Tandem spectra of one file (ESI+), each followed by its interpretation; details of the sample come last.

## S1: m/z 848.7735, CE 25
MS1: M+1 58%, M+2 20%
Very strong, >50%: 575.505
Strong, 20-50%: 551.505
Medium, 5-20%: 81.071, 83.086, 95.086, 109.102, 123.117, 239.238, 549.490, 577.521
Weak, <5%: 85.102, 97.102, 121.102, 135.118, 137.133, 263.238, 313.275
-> Fragment formulas: 95.086 C7H11+, 81.071 C6H9+. [M+NH4]+ of TG 50:2, C53H98O6 (rule-based lipid annotation). Sum composition; the individual chains are not resolved. Observed at 1010 s.

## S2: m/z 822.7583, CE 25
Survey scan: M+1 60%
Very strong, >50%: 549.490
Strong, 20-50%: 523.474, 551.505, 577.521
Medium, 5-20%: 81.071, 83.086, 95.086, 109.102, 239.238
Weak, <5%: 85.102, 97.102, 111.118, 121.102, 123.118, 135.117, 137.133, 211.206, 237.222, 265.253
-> Assigned ions: 109.102 C8H13+, 95.086 C7H11+, 83.086 C6H11+, 81.071 C6H9+. triacylglycerol; TG 48:1; C51H96O6; [M+NH4]+. Sum composition; the individual chains are not resolved. Observed at 1005 s.

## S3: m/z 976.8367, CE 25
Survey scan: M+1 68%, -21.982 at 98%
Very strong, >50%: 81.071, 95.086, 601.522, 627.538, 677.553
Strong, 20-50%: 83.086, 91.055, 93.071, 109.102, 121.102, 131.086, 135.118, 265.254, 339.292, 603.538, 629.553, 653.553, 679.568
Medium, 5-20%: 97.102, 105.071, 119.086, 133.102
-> Peaks explained: 677.553 C45H73O4+, 601.522 C39H69O4+. Lipid: TG 60:8 (C63H106O6, [M+NH4]+). Observed at 1004 s.

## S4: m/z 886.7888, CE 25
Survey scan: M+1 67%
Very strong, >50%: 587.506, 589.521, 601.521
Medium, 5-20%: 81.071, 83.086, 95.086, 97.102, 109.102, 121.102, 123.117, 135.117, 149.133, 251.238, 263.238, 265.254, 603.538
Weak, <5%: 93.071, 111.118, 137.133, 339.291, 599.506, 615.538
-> Fragments: 95.086 C7H11+, 81.071 C6H9+. [M+NH4]+ of TG 53:4, C56H100O6 (rule-based lipid annotation). Observed at 999 s.

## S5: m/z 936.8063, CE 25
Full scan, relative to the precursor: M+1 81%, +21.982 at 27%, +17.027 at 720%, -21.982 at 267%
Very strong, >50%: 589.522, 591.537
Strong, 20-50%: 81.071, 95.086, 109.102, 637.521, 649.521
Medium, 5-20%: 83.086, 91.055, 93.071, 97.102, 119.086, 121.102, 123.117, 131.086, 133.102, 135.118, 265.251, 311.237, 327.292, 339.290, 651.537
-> Main product ions: 591.537 C38H71O4+, 589.522 C38H69O4+, 121.102 C9H13+, 109.102 C8H13+, 95.086 C7H11+, 81.071 C6H9+. [M+NH4]+ of TG 57:7, C60H102O6 (rule-based lipid annotation). Only the total of carbons and double bonds is known. Observed at 1001 s.

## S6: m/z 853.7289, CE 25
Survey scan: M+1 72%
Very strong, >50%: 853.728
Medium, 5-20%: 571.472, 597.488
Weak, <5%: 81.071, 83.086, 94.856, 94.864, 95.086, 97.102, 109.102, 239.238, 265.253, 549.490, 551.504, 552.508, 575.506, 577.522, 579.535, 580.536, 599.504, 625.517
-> Peaks explained: 599.504 C37H68NaO4+, 597.488 C37H66NaO4+, 579.535 C35H72NaO4+, 551.504 C33H68NaO4+, 95.086 C7H11+, 81.071 C6H9+. Ion C53H98NaO6+, likely [M+Na]+ of C53H98O6; structure open. Class: Glycerolipids. Observed at 1005 s.

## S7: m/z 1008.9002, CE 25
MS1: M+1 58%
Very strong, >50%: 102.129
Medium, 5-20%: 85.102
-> Composition C65H118NO6+; not identified further. Class: Glycerolipids. Observed at 999 s.

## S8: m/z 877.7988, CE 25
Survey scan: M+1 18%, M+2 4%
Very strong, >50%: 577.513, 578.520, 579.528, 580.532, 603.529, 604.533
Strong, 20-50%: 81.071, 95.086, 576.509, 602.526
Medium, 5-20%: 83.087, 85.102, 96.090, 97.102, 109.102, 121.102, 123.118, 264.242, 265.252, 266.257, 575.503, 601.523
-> Tentative composition C54H105N2O6+. This ion alone may not settle the call. Observed at 1013 s.

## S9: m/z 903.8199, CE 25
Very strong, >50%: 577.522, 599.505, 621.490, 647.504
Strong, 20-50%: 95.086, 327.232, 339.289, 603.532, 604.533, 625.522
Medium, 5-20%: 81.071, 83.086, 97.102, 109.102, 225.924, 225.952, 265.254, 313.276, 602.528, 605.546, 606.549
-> Composition C56H107N2O6+; not identified further. This ion alone may not settle the call. Observed at 1005 s.

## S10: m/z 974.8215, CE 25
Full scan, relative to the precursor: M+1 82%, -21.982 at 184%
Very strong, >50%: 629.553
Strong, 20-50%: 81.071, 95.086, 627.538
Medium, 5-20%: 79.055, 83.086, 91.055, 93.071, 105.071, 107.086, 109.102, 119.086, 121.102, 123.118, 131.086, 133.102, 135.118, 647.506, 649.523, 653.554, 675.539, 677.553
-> Fragments: 629.553 C41H73O4+, 627.538 C41H71O4+, 95.086 C7H11+, 81.071 C6H9+. Tentative composition C63H108NO6+. Observed at 997 s.

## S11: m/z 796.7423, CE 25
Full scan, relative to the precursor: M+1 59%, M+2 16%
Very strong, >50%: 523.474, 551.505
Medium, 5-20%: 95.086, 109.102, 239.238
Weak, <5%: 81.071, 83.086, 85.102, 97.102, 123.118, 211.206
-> Main product ions: 211.206 C14H27O+, 109.102 C8H13+, 95.086 C7H11+. [M+NH4]+ of TG 46:0, C49H94O6 (rule-based lipid annotation). Observed at 1005 s.

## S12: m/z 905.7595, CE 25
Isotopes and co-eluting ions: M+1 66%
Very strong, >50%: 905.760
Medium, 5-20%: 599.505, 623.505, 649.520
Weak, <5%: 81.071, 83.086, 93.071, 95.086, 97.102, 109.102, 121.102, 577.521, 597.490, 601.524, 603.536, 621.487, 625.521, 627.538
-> Peaks explained: 649.520 C41H70NaO4+, 623.505 C39H68NaO4+, 599.505 C37H68NaO4+. Ion C57H102NaO6+, likely [M+Na]+ of C57H102O6; structure open. Observed at 1013 s.

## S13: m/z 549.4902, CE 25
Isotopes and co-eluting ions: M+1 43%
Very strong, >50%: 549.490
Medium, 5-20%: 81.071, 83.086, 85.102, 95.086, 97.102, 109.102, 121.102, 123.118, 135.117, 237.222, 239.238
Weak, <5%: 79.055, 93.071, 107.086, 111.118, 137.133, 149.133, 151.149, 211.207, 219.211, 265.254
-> Main product ions: 95.086 C7H11+, 83.086 C6H11+, 81.071 C6H9+. Ion C35H65O4+, likely [M+H-H2O]+ of C35H66O5; structure open. Class: Glycerolipids. Observed at 1007 s.

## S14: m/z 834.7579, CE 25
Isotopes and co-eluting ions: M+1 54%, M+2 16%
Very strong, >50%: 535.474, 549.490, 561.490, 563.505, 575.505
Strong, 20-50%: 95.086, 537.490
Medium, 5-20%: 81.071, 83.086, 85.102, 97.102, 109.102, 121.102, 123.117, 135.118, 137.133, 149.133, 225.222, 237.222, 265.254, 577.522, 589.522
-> Main product ions: 535.474 C34H63O4+, 95.086 C7H11+. triacylglycerol; TG 49:2; C52H96O6; [M+NH4]+. Observed at 998 s.

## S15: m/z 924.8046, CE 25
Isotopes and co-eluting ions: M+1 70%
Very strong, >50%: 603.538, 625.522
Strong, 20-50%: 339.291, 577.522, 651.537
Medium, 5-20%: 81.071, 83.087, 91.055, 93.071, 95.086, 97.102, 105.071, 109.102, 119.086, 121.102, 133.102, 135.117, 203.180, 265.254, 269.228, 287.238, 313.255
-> Fragments: 625.522 C41H69O4+, 603.538 C39H71O4+, 577.522 C37H69O4+. [M+NH4]+ of TG 56:6, C59H102O6 (rule-based lipid annotation). Observed at 1004 s.

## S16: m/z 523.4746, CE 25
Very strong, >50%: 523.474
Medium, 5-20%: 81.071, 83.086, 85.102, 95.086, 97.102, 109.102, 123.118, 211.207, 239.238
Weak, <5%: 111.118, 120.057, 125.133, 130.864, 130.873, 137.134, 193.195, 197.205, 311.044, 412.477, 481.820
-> Peaks explained: 211.207 C14H27O+, 109.102 C8H13+, 95.086 C7H11+, 85.102 C6H13+, 83.086 C6H11+, 81.071 C6H9+. Tentative composition C33H63O4+. Observed at 1010 s.

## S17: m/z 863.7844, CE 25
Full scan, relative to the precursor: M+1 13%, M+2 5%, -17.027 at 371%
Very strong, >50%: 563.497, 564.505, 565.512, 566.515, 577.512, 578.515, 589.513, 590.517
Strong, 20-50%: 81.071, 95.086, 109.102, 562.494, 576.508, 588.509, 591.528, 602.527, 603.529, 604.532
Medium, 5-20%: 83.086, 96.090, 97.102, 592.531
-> Composition C53H103N2O6+; not identified further. This ion alone may not settle the call. Observed at 999 s.

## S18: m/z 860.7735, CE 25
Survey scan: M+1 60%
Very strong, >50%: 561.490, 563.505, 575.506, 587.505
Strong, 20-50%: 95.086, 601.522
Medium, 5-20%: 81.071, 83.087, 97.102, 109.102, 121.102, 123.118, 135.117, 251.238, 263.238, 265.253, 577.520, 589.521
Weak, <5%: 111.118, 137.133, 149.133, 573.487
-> Peaks explained: 123.118 C9H15+, 109.102 C8H13+, 95.086 C7H11+, 81.071 C6H9+. triacylglycerol; TG 51:3; C54H98O6; [M+NH4]+. Observed at 999 s.

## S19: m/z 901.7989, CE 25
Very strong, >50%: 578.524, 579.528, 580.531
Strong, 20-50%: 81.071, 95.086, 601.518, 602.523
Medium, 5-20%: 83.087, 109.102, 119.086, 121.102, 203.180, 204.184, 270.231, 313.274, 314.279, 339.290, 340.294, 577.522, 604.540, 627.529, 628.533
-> Composition C56H105N2O6+; not identified further. This ion alone may not settle the call. Observed at 1005 s.

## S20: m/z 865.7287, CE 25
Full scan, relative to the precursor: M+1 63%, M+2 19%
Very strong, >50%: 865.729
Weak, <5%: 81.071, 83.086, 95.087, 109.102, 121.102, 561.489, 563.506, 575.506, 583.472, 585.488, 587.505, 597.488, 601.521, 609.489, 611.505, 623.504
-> Main product ions: 623.504 C39H68NaO4+, 609.489 C38H66NaO4+, 597.488 C37H66NaO4+. Ion C54H98NaO6+, likely [M+Na]+ of C54H98O6; structure open. Class: Glycerolipids. Observed at 1000 s.

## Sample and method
Organism: Mus musculus
Mass spectrometer: Thermo Q Exactive Plus Orbitrap
Sample metadata: method: positive mode, reversed phase C18; time: 16 weeks; treatment: high-fat diet; genotype: LBP overexpression knock-in (LBP KI/KI); material: liver; chromatography: Reversed phase; ACQUITY UPLC CSH C18 (100 x 2.1mm,1.7um)
Study: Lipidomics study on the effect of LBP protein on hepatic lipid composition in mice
